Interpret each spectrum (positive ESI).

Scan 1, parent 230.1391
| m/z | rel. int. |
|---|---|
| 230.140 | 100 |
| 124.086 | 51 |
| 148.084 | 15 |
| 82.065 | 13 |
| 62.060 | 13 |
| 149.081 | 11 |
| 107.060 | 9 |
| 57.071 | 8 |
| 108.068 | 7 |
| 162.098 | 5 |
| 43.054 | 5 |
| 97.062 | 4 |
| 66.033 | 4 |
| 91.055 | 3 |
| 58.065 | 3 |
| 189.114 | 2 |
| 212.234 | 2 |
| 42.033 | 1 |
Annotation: Ion formula C12H16N5+; adduct and structure open. Class: Diazines. Confidence 0.94.
Peaks:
230.140: precursor
189.114: C10H13N4+
149.081: C7H9N4+
124.086: C6H10N3+
108.068: C6H8N2+•
107.060: C6H7N2+
91.055: C7H7+
82.065: C5H8N+
66.033: C4H4N+
58.065: C3H8N+
57.071: C4H9+
43.054: C3H7+

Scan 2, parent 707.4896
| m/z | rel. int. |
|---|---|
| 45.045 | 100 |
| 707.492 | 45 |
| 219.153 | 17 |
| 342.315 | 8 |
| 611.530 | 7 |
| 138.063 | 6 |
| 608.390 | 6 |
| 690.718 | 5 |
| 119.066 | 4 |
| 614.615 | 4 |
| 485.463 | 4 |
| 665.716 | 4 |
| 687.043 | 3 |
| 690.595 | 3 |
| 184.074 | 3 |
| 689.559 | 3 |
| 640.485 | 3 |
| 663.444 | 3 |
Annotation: No annotation.

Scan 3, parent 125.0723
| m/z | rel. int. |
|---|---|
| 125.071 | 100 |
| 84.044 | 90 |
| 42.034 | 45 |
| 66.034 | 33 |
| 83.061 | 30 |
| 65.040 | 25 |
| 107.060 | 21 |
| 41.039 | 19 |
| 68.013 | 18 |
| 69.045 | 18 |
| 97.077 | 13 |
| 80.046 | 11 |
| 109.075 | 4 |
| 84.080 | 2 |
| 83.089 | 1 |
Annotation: Ion formula C6H9N2O+; adduct and structure open. Confidence 0.92.
Peaks:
125.071: precursor
107.060: C6H7N2+
84.044: C4H6NO+
83.061: C4H7N2+
69.045: C3H5N2+
68.013: C3H2NO+
66.034: C4H4N+
42.034: C2H4N+
41.039: C3H5+

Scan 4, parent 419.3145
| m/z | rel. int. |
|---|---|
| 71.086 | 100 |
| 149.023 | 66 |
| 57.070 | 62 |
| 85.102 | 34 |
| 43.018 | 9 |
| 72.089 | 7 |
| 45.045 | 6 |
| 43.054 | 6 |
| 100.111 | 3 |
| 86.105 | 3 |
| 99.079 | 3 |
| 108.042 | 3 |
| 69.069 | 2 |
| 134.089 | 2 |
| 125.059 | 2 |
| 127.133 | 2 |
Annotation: Putatively Bis(3,5,5-trimethylhexyl) phthalate (C26H42O4, [M+H]+): CC(CCOC(=O)c1ccccc1C(=O)OCCC(C)CC(C)(C)C)CC(C)(C)C Ambiguous: Diisononyl phthalate (CC(C)CCCCCCOC(=O)c1ccccc1C(=O)OCCCCCCC(C)C) fits too.
Peaks:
149.023: C8H5O3+
85.102: C6H13+
71.086: C5H11+
57.070: C4H9+
43.054: C3H7+

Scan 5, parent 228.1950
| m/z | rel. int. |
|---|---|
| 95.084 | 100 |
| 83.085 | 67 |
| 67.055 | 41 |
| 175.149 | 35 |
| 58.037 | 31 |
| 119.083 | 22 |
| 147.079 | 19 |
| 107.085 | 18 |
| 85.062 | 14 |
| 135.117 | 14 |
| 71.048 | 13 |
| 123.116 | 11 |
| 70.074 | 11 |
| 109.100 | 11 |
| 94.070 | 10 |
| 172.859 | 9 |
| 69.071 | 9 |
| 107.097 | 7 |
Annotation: Ion formula C13H26NO2+; adduct and structure open. Confidence 0.99.
Peaks:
175.149: C13H19+
135.117: C10H15+
123.116: C9H15+
109.100: C8H13+
107.085: C8H11+
95.084: C7H11+
83.085: C6H11+
71.048: C4H7O+
67.055: C5H7+

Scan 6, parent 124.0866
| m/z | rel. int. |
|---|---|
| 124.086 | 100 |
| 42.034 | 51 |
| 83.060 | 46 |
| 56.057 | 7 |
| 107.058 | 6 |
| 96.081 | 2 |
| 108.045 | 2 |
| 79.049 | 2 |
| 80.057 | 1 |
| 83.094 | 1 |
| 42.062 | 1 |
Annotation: Ion formula C6H10N3+; adduct and structure open. Confidence 1.00.
Peaks:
124.086: precursor
83.060: C4H7N2+
42.034: C2H4N+

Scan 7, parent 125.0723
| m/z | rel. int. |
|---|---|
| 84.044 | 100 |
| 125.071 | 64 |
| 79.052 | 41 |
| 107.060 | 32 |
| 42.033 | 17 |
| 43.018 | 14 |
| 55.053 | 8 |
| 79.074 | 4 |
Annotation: Ion formula C6H9N2O+; adduct and structure open. Confidence 0.92.
Peaks:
125.071: precursor
107.060: C6H7N2+
84.044: C4H6NO+
55.053: C4H7+
43.018: C2H3O+
42.033: C2H4N+

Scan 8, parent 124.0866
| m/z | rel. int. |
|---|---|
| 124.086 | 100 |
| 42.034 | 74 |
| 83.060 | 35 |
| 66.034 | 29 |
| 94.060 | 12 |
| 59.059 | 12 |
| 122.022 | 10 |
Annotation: Ion formula C6H10N3+; adduct and structure open. Confidence 1.00.
Peaks:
124.086: precursor
83.060: C4H7N2+
66.034: C4H4N+
42.034: C2H4N+

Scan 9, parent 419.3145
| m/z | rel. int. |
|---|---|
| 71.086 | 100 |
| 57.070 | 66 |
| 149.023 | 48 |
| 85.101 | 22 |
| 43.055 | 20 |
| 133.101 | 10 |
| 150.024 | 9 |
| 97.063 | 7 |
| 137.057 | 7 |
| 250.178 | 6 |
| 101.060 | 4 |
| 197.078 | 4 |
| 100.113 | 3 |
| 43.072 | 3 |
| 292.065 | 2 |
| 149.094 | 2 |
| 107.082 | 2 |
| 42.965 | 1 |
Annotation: Level 2: Bis(3,5,5-trimethylhexyl) phthalate | C26H42O4 | [M+H]+ | CC(CCOC(=O)c1ccccc1C(=O)OCCC(C)CC(C)(C)C)CC(C)(C)C Ambiguous: Diisononyl phthalate (CC(C)CCCCCCOC(=O)c1ccccc1C(=O)OCCCCCCC(C)C) fits too.
Peaks:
149.023: C8H5O3+
85.101: C6H13+
71.086: C5H11+
57.070: C4H9+
43.055: C3H7+

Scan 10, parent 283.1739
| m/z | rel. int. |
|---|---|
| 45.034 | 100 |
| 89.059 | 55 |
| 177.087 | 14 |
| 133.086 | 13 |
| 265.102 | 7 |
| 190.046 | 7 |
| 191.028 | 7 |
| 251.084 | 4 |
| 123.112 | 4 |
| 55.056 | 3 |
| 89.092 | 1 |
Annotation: Hexaethylene glycol, OCCOCCOCCOCCOCCOCCO; C12H26O7, [M+H]+. No standard was run. Class: Organooxygen compounds. Confidence 0.95.
Ranked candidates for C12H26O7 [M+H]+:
Hexaethylene glycol, OCCOCCOCCOCCOCCOCCO: 0.95
not listed: 0.05
Peaks:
133.086: C6H13O3+ (*CCOCCOCCO)
89.059: C4H9O2+ (*CCOCCO)
45.034: C2H5O+

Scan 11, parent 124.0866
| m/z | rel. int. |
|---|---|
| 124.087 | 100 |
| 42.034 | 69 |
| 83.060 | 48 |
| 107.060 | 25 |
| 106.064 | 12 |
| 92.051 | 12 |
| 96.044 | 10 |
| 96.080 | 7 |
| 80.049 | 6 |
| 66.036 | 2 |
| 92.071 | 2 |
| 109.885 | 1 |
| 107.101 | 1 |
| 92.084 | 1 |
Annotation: Ion formula C6H10N3+; adduct and structure open. Confidence 1.00.
Peaks:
124.087: precursor
107.060: C6H7N2+
83.060: C4H7N2+
80.049: C5H6N+
42.034: C2H4N+

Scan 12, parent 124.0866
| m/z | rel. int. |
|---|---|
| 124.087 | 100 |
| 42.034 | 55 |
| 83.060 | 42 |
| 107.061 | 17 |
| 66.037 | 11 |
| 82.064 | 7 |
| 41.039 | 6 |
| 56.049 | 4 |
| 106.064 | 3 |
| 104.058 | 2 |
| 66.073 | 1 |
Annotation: Ion formula C6H10N3+; adduct and structure open. Confidence 1.00.
Peaks:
124.087: precursor
107.061: C6H7N2+
83.060: C4H7N2+
82.064: C5H8N+
56.049: C3H6N+
42.034: C2H4N+
41.039: C3H5+

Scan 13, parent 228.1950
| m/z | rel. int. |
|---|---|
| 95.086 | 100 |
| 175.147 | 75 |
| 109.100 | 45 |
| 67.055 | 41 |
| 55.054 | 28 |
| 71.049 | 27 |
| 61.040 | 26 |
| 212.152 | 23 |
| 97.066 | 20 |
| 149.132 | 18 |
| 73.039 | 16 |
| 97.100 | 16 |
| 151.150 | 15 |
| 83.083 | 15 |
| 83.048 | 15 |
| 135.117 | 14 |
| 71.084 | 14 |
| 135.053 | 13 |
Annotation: Ion formula C13H26NO2+; adduct and structure open. Class: Carboxylic acids and derivatives. Confidence 0.99.
Peaks:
175.147: C13H19+
149.132: C11H17+
135.117: C10H15+
109.100: C8H13+
97.100: C7H13+
95.086: C7H11+
83.048: C5H7O+
71.049: C4H7O+
67.055: C5H7+
55.054: C4H7+

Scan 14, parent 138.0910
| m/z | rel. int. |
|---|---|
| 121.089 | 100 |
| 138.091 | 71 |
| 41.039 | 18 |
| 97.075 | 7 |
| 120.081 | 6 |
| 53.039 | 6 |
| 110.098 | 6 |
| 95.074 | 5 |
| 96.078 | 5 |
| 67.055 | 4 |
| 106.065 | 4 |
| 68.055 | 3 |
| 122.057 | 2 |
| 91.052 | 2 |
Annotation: C8H12NO+; most likely C8H11NO as [M+H]+. No structure assigned. Confidence 0.75.
Ranked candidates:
1-hydroxy-2,3,6-trimethylpyridin-1-ium, Cc1ccc(C)[n+](O)c1C as [M]+: 0.13
1-hydroxy-3,4,5-trimethylpyridin-1-ium, Cc1c[n+](O)cc(C)c1C as [M]+: 0.08
1-hydroxy-2,3,4-trimethylpyridin-1-ium, Cc1cc[n+](O)c(C)c1C as [M]+: 0.05
2,4,5-trimethyl-1-oxidopyridin-1-ium, Cc1cc(C)[n+]([O-])cc1C as [M+H]+: 0.04
2,4,6-Trimethylpyridine 1-oxide, Cc1cc(C)[n+]([O-])c(C)c1 as [M+H]+: 0.03
not listed: 0.67
Peaks:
138.091: precursor
121.089: C8H11N+•
120.081: C8H10N+
67.055: C5H7+
53.039: C4H5+
41.039: C3H5+

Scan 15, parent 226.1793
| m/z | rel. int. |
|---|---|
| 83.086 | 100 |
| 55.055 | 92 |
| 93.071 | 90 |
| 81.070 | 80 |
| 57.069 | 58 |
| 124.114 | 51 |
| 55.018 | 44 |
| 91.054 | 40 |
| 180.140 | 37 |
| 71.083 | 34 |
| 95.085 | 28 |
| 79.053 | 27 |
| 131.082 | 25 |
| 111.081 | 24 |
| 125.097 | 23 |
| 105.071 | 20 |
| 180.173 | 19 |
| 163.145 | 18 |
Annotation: Ion formula C13H24NO2+; adduct and structure open. Confidence 1.00.
Peaks:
125.097: C8H13O+
111.081: C7H11O+
105.071: C8H9+
95.085: C7H11+
91.054: C7H7+
83.086: C6H11+
81.070: C6H9+
79.053: C6H7+
57.069: C4H9+
55.055: C4H7+
55.018: C3H3O+

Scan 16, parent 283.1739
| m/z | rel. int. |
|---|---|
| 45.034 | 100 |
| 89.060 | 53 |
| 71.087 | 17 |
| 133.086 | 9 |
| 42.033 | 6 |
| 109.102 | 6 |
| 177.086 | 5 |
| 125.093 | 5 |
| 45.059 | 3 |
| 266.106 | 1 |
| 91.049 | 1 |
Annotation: Hexaethylene glycol, OCCOCCOCCOCCOCCOCCO; C12H26O7, [M+H]+. No standard was run. Class: Organooxygen compounds. Confidence 0.94.
Ranked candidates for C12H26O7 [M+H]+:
Hexaethylene glycol, OCCOCCOCCOCCOCCOCCO: 0.94
not listed: 0.06
Peaks:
133.086: C6H13O3+ (*CCOCCOCCO)
109.102: C8H13+
89.060: C4H9O2+ (*CCOCCO)
45.034: C2H5O+

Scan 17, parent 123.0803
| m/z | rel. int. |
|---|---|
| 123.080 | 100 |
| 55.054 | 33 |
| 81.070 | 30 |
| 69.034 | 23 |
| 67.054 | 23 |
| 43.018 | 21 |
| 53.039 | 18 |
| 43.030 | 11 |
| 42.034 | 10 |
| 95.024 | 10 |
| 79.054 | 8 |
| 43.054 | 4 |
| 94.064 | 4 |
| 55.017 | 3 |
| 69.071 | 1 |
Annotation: Ion formula C8H11O+; adduct and structure open. Class: Phenols. Confidence 1.00.
Ranked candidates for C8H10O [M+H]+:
2-Phenylethanol, OCCc1ccccc1: 0.07
2,3-dimethylphenol, Cc1cccc(O)c1C: 0.05
2-Ethylphenol, CCc1ccccc1O: 0.05
4-Ethylphenol, CCc1ccc(O)cc1: 0.04
3,4-Xylenol, Cc1ccc(O)cc1C: 0.04
not listed: 0.75
Peaks:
123.080: precursor
81.070: C6H9+
79.054: C6H7+
69.034: C4H5O+
67.054: C5H7+
55.054: C4H7+
55.017: C3H3O+
53.039: C4H5+
43.054: C3H7+
43.018: C2H3O+

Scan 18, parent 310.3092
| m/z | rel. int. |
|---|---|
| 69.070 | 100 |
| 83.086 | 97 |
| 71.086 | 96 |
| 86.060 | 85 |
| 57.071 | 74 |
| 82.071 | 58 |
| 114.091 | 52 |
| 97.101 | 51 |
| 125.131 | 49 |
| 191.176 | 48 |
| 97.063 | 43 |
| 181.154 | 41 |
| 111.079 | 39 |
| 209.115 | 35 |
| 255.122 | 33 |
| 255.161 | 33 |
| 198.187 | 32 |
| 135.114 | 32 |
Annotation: Ion formula C20H40NO+; adduct and structure open. May be an in-source fragment. Confidence 0.95.
Peaks:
114.091: C6H12NO+
97.101: C7H13+
86.060: C4H8NO+
83.086: C6H11+
71.086: C5H11+
69.070: C5H9+
57.071: C4H9+

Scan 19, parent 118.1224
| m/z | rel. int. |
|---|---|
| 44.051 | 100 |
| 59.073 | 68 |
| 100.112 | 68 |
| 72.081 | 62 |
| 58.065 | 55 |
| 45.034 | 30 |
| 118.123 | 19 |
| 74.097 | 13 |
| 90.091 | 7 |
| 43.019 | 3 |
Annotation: [M+H]+, C6H15NO, C(CO)N(CC)CC, N,N-Diethylethanolamine [level 2]. Class: Organic nitrogen compounds > Organonitrogen compounds.
Peaks:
118.123: precursor
100.112: C6H14N+
74.097: C4H12N+
72.081: C4H10N+
58.065: C3H8N+
45.034: C2H5O+

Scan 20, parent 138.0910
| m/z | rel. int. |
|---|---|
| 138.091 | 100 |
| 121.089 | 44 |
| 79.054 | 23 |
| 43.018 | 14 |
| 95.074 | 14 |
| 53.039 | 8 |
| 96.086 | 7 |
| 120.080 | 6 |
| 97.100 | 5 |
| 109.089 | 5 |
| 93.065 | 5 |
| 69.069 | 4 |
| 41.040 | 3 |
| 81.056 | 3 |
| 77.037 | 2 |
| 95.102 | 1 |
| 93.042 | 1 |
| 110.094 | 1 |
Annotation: Ion formula C8H12NO+; adduct and structure open. Confidence 1.00.
Ranked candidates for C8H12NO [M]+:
1-hydroxy-2,4,6-trimethylpyridin-1-ium, Cc1cc(C)[n+](O)c(C)c1: 0.12
1-hydroxy-2,3,6-trimethylpyridin-1-ium, Cc1ccc(C)[n+](O)c1C: 0.08
1-hydroxy-3,4,5-trimethylpyridin-1-ium, Cc1c[n+](O)cc(C)c1C: 0.07
1-hydroxy-2,4,5-trimethylpyridin-1-ium, Cc1cc(C)[n+](O)cc1C: 0.03
1-hydroxy-2,3,5-trimethylpyridin-1-ium, Cc1cc(C)c(C)[n+](O)c1: 0.03
not listed: 0.67
Peaks:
138.091: precursor
121.089: C8H11N+•
79.054: C6H7+
69.069: C5H9+
53.039: C4H5+
43.018: C2H3O+
41.040: C3H5+

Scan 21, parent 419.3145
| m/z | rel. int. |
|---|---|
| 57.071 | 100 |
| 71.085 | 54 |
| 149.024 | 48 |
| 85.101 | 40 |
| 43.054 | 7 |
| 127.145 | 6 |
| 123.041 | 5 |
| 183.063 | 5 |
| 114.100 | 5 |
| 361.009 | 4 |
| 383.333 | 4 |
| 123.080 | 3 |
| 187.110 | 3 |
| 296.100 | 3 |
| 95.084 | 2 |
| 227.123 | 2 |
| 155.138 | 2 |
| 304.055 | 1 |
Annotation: Level 2: Bis(3,5,5-trimethylhexyl) phthalate | C26H42O4 | [M+H]+ | C(CC(C)CC(C)(C)C)OC(=O)c1ccccc1C(=O)OCCC(C)CC(C)(C)C The isomer Diisononyl phthalate (CC(C)CCCCCCOC(=O)c1ccccc1C(=O)OCCCCCCC(C)C) fits about as well.
Peaks:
149.024: C8H5O3+
85.101: C6H13+
71.085: C5H11+
57.071: C4H9+
43.054: C3H7+

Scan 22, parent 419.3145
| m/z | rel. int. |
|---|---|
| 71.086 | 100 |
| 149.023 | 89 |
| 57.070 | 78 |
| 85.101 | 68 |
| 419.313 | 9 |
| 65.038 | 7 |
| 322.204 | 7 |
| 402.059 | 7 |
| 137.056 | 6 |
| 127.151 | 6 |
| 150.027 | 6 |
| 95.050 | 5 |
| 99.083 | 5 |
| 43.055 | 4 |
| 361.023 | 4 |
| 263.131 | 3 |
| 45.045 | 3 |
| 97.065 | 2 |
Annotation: Neutral formula C26H42O4 ([M+H]+); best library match Bis(3,5,5-trimethylhexyl) phthalate, SMILES CC(CCOC(=O)c1ccccc1C(=O)OCCC(C)CC(C)(C)C)CC(C)(C)C. Isomers are not excluded.
Peaks:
419.313: precursor
149.023: C8H5O3+
85.101: C6H13+
71.086: C5H11+
57.070: C4H9+
43.055: C3H7+

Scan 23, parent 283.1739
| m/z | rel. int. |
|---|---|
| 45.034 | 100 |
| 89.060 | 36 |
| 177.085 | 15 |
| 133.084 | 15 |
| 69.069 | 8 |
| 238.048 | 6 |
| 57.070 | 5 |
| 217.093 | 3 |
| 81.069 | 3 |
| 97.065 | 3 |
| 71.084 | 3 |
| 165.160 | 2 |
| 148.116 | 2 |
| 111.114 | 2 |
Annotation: Hexaethylene glycol, OCCOCCOCCOCCOCCOCCO; C12H26O7, [M+H]+. No standard was run. Class: Organooxygen compounds. Confidence 0.94.
Ranked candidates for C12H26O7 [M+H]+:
Hexaethylene glycol, OCCOCCOCCOCCOCCOCCO: 0.94
not listed: 0.06
Peaks:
89.060: C4H9O2+ (*CCOCCO)
69.069: C5H9+
57.070: C4H9+
45.034: C2H5O+

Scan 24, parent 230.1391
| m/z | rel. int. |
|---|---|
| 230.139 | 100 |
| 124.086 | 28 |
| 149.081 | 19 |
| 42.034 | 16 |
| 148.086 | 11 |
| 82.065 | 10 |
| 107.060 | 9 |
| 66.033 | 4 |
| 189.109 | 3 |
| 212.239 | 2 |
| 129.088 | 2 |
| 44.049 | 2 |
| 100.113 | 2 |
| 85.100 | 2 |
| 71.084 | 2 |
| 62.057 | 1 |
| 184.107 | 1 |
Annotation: Ion formula C12H16N5+; adduct and structure open. Class: Diazines. Confidence 0.94.
Peaks:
230.139: precursor
149.081: C7H9N4+
124.086: C6H10N3+
107.060: C6H7N2+
85.100: C6H13+
82.065: C5H8N+
66.033: C4H4N+
44.049: C2H6N+
42.034: C2H4N+

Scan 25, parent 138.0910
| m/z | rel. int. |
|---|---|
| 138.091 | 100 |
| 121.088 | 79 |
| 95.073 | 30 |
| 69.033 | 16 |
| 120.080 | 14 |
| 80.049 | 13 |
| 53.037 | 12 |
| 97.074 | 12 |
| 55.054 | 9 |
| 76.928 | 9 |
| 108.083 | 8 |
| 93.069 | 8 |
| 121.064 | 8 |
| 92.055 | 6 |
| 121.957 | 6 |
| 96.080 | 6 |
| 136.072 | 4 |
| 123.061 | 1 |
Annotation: C8H12NO+; most likely C8H11NO as [M+H]+. No structure assigned. Confidence 0.98.
Peaks:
138.091: precursor
121.088: C8H11N+•
121.064: C8H9O+
120.080: C8H10N+
96.080: C6H10N+
93.069: C7H9+
80.049: C5H6N+
69.033: C4H5O+
55.054: C4H7+

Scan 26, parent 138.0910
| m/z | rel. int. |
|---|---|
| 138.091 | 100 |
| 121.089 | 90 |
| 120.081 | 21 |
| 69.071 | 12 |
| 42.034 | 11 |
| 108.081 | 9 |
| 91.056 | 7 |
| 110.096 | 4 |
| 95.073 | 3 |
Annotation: C8H12NO+; most likely C8H11NO as [M+H]+. No structure assigned. Confidence 0.71.
Ranked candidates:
2,4,6-Trimethylpyridine 1-oxide, Cc1cc(C)[n+]([O-])c(C)c1 as [M+H]+: 0.25
1-hydroxy-2,4,5-trimethylpyridin-1-ium, Cc1cc(C)[n+](O)cc1C as [M]+: 0.13
1-hydroxy-2,3,6-trimethylpyridin-1-ium, Cc1ccc(C)[n+](O)c1C as [M]+: 0.09
1-hydroxy-2,3,4-trimethylpyridin-1-ium, Cc1cc[n+](O)c(C)c1C as [M]+: 0.07
2,3,5-trimethyl-1-oxidopyridin-1-ium, Cc1cc(C)c(C)[n+]([O-])c1 as [M+H]+: 0.04
not listed: 0.42
Peaks:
138.091: precursor
121.089: C8H11N+•
120.081: C8H10N+
110.096: C7H12N+
108.081: C7H10N+
42.034: C2H4N+

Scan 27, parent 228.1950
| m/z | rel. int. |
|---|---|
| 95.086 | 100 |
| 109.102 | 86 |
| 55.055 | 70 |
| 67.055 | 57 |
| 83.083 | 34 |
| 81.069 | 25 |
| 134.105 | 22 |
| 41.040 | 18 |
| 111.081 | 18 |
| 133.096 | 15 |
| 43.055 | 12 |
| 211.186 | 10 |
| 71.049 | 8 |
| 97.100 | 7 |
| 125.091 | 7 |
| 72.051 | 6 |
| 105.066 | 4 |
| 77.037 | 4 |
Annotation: Ion formula C13H26NO2+; adduct and structure open. Confidence 1.00.
Peaks:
109.102: C8H13+
95.086: C7H11+
81.069: C6H9+
71.049: C4H7O+
67.055: C5H7+
55.055: C4H7+
43.055: C3H7+

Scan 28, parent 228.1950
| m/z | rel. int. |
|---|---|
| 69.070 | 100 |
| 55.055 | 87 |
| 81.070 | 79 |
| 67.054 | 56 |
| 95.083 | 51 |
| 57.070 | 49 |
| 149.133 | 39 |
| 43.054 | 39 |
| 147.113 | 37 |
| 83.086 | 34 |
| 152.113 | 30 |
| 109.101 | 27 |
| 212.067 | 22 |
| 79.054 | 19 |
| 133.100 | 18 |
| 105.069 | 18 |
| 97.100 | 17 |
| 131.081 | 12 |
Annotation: Ion formula C13H26NO2+; adduct and structure open. Confidence 1.00.
Peaks:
149.133: C11H17+
133.100: C10H13+
109.101: C8H13+
105.069: C8H9+
83.086: C6H11+
81.070: C6H9+
79.054: C6H7+
69.070: C5H9+
67.054: C5H7+
57.070: C4H9+
55.055: C4H7+
43.054: C3H7+

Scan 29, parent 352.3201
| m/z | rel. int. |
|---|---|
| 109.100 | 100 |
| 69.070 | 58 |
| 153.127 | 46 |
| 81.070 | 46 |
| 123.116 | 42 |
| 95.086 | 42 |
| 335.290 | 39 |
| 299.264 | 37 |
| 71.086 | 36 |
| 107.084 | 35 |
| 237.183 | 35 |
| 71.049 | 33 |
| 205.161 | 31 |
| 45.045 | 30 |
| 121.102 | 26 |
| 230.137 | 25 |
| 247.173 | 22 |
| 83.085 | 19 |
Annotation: Ion formula C22H42NO2+; adduct and structure open. Confidence 0.99.
Peaks:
237.183: C15H25O2+
153.127: C10H17O+
121.102: C9H13+
109.100: C8H13+
95.086: C7H11+
83.085: C6H11+
81.070: C6H9+
71.086: C5H11+
71.049: C4H7O+
69.070: C5H9+

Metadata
Organism or sample type: Homo sapiens
Instrument: 6545 Q-TOF LC/MS
Study: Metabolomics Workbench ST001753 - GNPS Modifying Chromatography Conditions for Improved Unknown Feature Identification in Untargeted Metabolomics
Keywords: GNPS
